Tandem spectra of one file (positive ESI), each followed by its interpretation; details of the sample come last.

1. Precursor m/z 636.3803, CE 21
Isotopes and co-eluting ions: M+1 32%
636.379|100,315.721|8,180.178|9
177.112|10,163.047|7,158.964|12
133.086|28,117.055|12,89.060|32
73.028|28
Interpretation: The ion is C27H58NO15+. Class: Carboxylic acids and derivatives. Elutes at 21.9 min.
Peak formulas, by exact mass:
73.028: C3H5O2+
89.060: C4H9O2+
117.055: C5H9O3+
133.086: C6H13O3+
177.112: C8H17O4+
636.379: precursor

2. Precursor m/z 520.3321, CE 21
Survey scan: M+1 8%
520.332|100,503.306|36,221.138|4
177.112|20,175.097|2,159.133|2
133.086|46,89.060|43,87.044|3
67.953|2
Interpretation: Tentative: undecaethylene glycol (C22H46O12, [M+NH4]+), OCCOCCOCCOCCOCCOCCOCCOCCOCCOCCOCCO, or a close isomer. (Organic oxygen compounds > Organooxygen compounds). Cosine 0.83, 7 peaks. Elutes at 21.8 min.
Peak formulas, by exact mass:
87.044: C4H7O2+
89.060: C4H9O2+
133.086: C6H13O3+
175.097: C8H15O4+
177.112: C8H17O4+
221.138: C10H21O5+
503.306: C22H47O12+ loss of NH3
520.332: precursor

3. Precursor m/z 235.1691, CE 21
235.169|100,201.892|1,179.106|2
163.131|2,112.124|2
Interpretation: The ion is C15H23O2+. Elutes at 20.0 min.
Peak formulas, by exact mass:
179.106: C11H15O2+ loss of C4H8
235.169: precursor

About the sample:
Organism or sample type: Homo sapiens; human cytomegalovirus
Acquired on: Thermo Orbitrap Exploris 240
Study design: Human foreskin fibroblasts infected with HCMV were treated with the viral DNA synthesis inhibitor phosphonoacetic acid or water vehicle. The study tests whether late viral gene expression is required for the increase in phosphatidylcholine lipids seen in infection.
Method: positive mode, reversed phase C18
Treatment: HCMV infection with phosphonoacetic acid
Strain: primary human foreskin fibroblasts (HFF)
Material: cultured primary fibroblast cells
Dose: 100 ug/mL
Time: 72 hours post infection
Dataset: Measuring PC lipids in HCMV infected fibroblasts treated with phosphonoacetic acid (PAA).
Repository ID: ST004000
